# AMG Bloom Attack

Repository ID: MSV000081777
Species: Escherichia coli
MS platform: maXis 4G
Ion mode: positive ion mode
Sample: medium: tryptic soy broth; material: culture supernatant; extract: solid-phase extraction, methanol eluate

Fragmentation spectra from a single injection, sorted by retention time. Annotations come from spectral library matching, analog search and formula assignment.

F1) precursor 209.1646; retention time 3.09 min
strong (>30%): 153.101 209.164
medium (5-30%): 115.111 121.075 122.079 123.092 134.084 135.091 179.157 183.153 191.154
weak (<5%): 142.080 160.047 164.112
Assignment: Ion C12H21N2O+, likely [M+H]+ of C12H20N2O; structure open.
Peak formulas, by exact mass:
115.111: C7H15O+
121.075: C7H9N2+
123.092: C7H11N2+
135.091: C8H11N2+
153.101: C8H13N2O+
191.154: C12H19N2+
209.164: C12H21N2O+ precursor
Structure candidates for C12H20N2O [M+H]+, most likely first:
[4-[butyl(methyl)amino]-6-methyl-3-pyridinyl]methanol, CCCCN(C)c1cc(C)ncc1CO, p=9%
Cc1cc(N(C)CC(C)C)c(CO)cn1, p=9%
other, p=82%

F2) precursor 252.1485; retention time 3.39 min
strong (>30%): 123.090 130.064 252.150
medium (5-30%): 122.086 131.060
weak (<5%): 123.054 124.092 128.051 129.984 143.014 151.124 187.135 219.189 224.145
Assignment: Ion C16H18N3+, likely [M+H]+ of C16H17N3; structure open. Likely class: Indoles and derivatives.
Peak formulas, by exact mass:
123.090: C7H11N2+
130.064: C9H8N+
131.060: C8H7N2+
252.150: C16H18N3+ precursor

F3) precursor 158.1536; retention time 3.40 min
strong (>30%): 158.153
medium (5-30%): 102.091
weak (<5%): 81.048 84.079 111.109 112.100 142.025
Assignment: Ion C9H20NO+, likely [M+H]+ of C9H19NO; structure open.
Peak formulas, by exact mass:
84.079: C5H10N+
102.091: C5H12NO+
158.153: C9H20NO+ precursor

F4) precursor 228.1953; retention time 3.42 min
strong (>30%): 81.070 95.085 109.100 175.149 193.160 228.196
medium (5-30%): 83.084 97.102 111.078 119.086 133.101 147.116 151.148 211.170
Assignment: Composition C13H26NO2+; not identified further.
Peak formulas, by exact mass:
81.070: C6H9+
83.084: C6H11+
95.085: C7H11+
97.102: C7H13+
109.100: C8H13+
119.086: C9H11+
133.101: C10H13+
147.116: C11H15+
151.148: C11H19+
175.149: C13H19+
193.160: C13H21O+
211.170: C13H23O2+
228.196: C13H26NO2+ precursor

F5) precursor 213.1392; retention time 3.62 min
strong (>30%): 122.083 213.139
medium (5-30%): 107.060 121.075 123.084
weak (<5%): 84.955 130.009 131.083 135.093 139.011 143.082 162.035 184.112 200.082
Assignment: Ion C14H17N2+, likely [M+H]+ of C14H16N2; structure open.
Peak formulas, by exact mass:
107.060: C6H7N2+
121.075: C7H9N2+
184.112: C13H14N+
213.139: C14H17N2+ precursor

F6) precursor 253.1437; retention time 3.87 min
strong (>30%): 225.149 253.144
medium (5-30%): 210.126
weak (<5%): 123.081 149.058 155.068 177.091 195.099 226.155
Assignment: Ion C14H21O4+, likely [M+H]+ of C14H20O4; structure open.
Peak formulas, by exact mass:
177.091: C11H13O2+
195.099: C11H15O3+
225.149: C13H21O3+
253.144: C14H21O4+ precursor

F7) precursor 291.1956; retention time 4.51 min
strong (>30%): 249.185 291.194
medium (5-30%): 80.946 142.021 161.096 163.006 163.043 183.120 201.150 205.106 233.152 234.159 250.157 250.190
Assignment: Composition C18H27O3+; not identified further.
Peak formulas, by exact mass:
161.096: C11H13O+
233.152: C15H21O2+
249.185: C16H25O2+
291.194: C18H27O3+ precursor

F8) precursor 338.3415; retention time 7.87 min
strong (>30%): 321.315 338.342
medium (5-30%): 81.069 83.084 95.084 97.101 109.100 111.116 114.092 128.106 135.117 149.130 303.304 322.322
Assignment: Lipid FA 22:1 amide (C22H43NO, [M+H]+), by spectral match. The chain is known only by its carbons and double bonds. Class: fatty acid amide.
Peak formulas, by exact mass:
81.069: C6H9+
83.084: C6H11+
95.084: C7H11+
97.101: C7H13+
109.100: C8H13+
111.116: C8H15+
114.092: C6H12NO+
128.106: C7H14NO+
135.117: C10H15+
303.304: C22H39+
321.315: C22H41O+
338.342: C22H44NO+ precursor
